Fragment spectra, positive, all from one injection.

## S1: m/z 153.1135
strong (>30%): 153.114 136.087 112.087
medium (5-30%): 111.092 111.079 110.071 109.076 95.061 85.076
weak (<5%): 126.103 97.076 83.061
Composition C7H13N4+; not identified further. Retention 12.8 min.
Peak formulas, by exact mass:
  m/z 85.076 C4H9N2+ (loss of C3H4N2)
  m/z 95.061 C5H7N2+ (loss of C2H6N2)
  m/z 109.076 C6H9N2+ (loss of CH4N2)
  m/z 110.071 C5H8N3+ (loss of C2H5N)
  m/z 111.092 C6H11N2+ (loss of CH2N2)
  m/z 112.087 C5H10N3+ (loss of C2H3N)
  m/z 126.103 C6H12N3+ (loss of HCN)
  m/z 136.087 C7H10N3+ (loss of NH3)
  m/z 153.114 C7H13N4+ precursor

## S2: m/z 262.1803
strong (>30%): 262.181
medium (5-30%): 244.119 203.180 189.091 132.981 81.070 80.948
Composition C16H24NO2+; not identified further. Retention 13.1 min.
Peak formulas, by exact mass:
  m/z 81.070 C6H9+ (loss of C10H15NO2)
  m/z 189.091 C12H13O2+ (loss of C4H11N)
  m/z 203.180 C15H23+ (loss of CHNO2)
  m/z 262.181 C16H24NO2+ precursor

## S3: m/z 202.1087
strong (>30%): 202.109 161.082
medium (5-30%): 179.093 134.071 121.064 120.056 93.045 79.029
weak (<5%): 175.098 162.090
Composition C10H12N5+; not identified further. Retention 11.8 min.
Peak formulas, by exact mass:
  m/z 79.029 C4H3N2+ (loss of C6H9N3)
  m/z 93.045 C5H5N2+ (loss of C5H7N3)
  m/z 120.056 C6H6N3+ (loss of C4H6N2)
  m/z 134.071 C7H8N3+ (loss of C3H4N2)
  m/z 161.082 C8H9N4+ (loss of C2H3N)
  m/z 175.098 C9H11N4+ (loss of HCN)
  m/z 202.109 C10H12N5+ precursor

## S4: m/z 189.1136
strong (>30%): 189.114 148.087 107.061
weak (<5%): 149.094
Composition C10H13N4+; not identified further. Retention 11.6 min.
Peak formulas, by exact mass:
  m/z 107.061 C6H7N2+ (loss of C4H6N2)
  m/z 148.087 C8H10N3+ (loss of C2H3N)
  m/z 189.114 C10H13N4+ precursor

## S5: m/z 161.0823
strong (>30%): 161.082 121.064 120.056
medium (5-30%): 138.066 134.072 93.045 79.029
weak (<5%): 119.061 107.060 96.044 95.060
Composition C8H9N4+; not identified further. Retention 11.9 min.
Peak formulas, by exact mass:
  m/z 79.029 C4H3N2+ (loss of C4H6N2)
  m/z 93.045 C5H5N2+ (loss of C3H4N2)
  m/z 107.060 C6H7N2+ (loss of C2H2N2)
  m/z 119.061 C7H7N2+ (loss of CH2N2)
  m/z 120.056 C6H6N3+ (loss of C2H3N)
  m/z 121.064 C6H7N3+•
  m/z 134.072 C7H8N3+ (loss of HCN)
  m/z 161.082 C8H9N4+ precursor

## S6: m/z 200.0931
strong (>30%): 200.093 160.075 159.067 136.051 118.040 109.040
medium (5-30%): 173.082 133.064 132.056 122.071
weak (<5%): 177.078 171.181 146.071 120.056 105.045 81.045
Composition C10H10N5+; not identified further. Retention 11.6 min.
Peak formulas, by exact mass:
  m/z 118.040 C6H4N3+ (loss of C4H6N2)
  m/z 122.071 C6H8N3+ (loss of C4H2N2)
  m/z 132.056 C7H6N3+ (loss of C3H4N2)
  m/z 133.064 C7H7N3+•
  m/z 146.071 C8H8N3+ (loss of C2H2N2)
  m/z 159.067 C8H7N4+ (loss of C2H3N)
  m/z 160.075 C8H8N4+•
  m/z 173.082 C9H9N4+ (loss of HCN)
  m/z 200.093 C10H10N5+ precursor

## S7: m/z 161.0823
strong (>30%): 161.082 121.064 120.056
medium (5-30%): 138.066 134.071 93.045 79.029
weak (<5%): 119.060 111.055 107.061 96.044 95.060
Composition C8H9N4+; not identified further. Retention 12.7 min.
Peak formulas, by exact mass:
  m/z 79.029 C4H3N2+ (loss of C4H6N2)
  m/z 93.045 C5H5N2+ (loss of C3H4N2)
  m/z 95.060 C5H7N2+ (loss of C3H2N2)
  m/z 107.061 C6H7N2+ (loss of C2H2N2)
  m/z 119.060 C7H7N2+ (loss of CH2N2)
  m/z 120.056 C6H6N3+ (loss of C2H3N)
  m/z 121.064 C6H7N3+•
  m/z 134.071 C7H8N3+ (loss of HCN)
  m/z 161.082 C8H9N4+ precursor

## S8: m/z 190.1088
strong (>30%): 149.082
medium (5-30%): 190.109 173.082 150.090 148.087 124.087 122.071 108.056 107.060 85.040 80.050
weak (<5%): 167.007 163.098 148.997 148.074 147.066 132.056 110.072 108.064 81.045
Composition C9H12N5+; not identified further. Retention 11.8 min.
Peak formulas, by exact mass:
  m/z 80.050 C5H6N+ (loss of C4H6N4)
  m/z 107.060 C6H7N2+ (loss of C3H5N3)
  m/z 108.056 C5H6N3+ (loss of C4H6N2)
  m/z 122.071 C6H8N3+ (loss of C3H4N2)
  m/z 124.087 C6H10N3+ (loss of C3H2N2)
  m/z 148.087 C8H10N3+ (loss of CH2N2)
  m/z 149.082 C7H9N4+ (loss of C2H3N)
  m/z 163.098 C8H11N4+ (loss of HCN)
  m/z 173.082 C9H9N4+ (loss of NH3)
  m/z 190.109 C9H12N5+ precursor

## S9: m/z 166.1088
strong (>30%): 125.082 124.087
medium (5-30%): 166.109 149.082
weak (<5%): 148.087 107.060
Composition C7H12N5+; not identified further. Retention 11.6 min.
Peak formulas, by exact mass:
  m/z 107.060 C6H7N2+ (loss of CH5N3)
  m/z 124.087 C6H10N3+ (loss of CH2N2)
  m/z 125.082 C5H9N4+ (loss of C2H3N)
  m/z 149.082 C7H9N4+ (loss of NH3)
  m/z 166.109 C7H12N5+ precursor

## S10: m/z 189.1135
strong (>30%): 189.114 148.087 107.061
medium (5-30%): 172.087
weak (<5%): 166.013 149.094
Composition C10H13N4+; not identified further. Retention 13.1 min.
Peak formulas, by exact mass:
  m/z 107.061 C6H7N2+ (loss of C4H6N2)
  m/z 148.087 C8H10N3+ (loss of C2H3N)
  m/z 172.087 C10H10N3+ (loss of NH3)
  m/z 189.114 C10H13N4+ precursor

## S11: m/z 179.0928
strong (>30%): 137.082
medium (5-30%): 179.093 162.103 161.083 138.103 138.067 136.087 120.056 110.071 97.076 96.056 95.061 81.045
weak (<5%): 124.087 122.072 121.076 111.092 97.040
Composition C8H11N4O+; not identified further. Retention 12.2 min.
Peak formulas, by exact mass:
  m/z 81.045 C4H5N2+ (loss of C4H6N2O)
  m/z 95.061 C5H7N2+ (loss of C3H4N2O)
  m/z 96.056 C4H6N3+ (loss of C4H5NO)
  m/z 97.040 C4H5N2O+ (loss of C4H6N2)
  m/z 97.076 C5H9N2+ (loss of C3H2N2O)
  m/z 110.071 C5H8N3+ (loss of C3H3NO)
  m/z 120.056 C6H6N3+ (loss of C2H5NO)
  m/z 122.072 C6H8N3+ (loss of C2H3NO)
  m/z 136.087 C7H10N3+ (loss of HNCO)
  m/z 137.082 C6H9N4+ (loss of C2H2O)
  m/z 138.067 C6H8N3O+ (loss of C2H3N)
  m/z 161.083 C8H9N4+ (loss of H2O)
  m/z 179.093 C8H11N4O+ precursor

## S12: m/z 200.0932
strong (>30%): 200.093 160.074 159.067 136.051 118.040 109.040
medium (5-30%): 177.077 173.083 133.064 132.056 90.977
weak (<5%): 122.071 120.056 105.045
Composition C10H10N5+; not identified further. Retention 12.2 min.
Peak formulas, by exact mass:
  m/z 118.040 C6H4N3+ (loss of C4H6N2)
  m/z 122.071 C6H8N3+ (loss of C4H2N2)
  m/z 132.056 C7H6N3+ (loss of C3H4N2)
  m/z 133.064 C7H7N3+•
  m/z 159.067 C8H7N4+ (loss of C2H3N)
  m/z 160.074 C8H8N4+•
  m/z 173.083 C9H9N4+ (loss of HCN)
  m/z 200.093 C10H10N5+ precursor

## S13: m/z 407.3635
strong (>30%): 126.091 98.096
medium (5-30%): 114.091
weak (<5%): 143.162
Composition C25H47N2O2+; not identified further. Retention 11.7 min.
Peak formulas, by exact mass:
  m/z 98.096 C6H12N+
  m/z 114.091 C6H12NO+
  m/z 126.091 C7H12NO+

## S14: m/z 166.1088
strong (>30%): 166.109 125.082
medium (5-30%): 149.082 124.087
Composition C7H12N5+; not identified further. Retention 12.4 min.
Peak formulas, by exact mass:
  m/z 124.087 C6H10N3+ (loss of CH2N2)
  m/z 125.082 C5H9N4+ (loss of C2H3N)
  m/z 149.082 C7H9N4+ (loss of NH3)
  m/z 166.109 C7H12N5+ precursor

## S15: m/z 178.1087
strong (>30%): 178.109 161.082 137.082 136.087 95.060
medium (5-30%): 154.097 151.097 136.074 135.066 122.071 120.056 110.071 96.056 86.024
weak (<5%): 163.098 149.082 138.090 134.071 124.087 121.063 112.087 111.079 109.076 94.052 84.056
Composition C8H12N5+; not identified further. Retention 12.7 min.
Peak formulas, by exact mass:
  m/z 95.060 C5H7N2+ (loss of C3H5N3)
  m/z 96.056 C4H6N3+ (loss of C4H6N2)
  m/z 109.076 C6H9N2+ (loss of C2H3N3)
  m/z 110.071 C5H8N3+ (loss of C3H4N2)
  m/z 112.087 C5H10N3+ (loss of C3H2N2)
  m/z 120.056 C6H6N3+ (loss of C2H6N2)
  m/z 122.071 C6H8N3+ (loss of C2H4N2)
  m/z 124.087 C6H10N3+ (loss of C2H2N2)
  m/z 134.071 C7H8N3+ (loss of CH4N2)
  m/z 135.066 C6H7N4+ (loss of C2H5N)
  m/z 136.074 C6H8N4+•
  m/z 136.087 C7H10N3+ (loss of CH2N2)
  m/z 137.082 C6H9N4+ (loss of C2H3N)
  m/z 151.097 C7H11N4+ (loss of HCN)
  m/z 161.082 C8H9N4+ (loss of NH3)
  m/z 178.109 C8H12N5+ precursor

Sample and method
Source given for the study: environmental samples
Acquired on: Q Exactive
Material: reef water dissolved organic matter
Setting: coral reef
Project: Moorea2021 Diel PearlJam Recharge
Tags: Coral reefs, DOM
Accession: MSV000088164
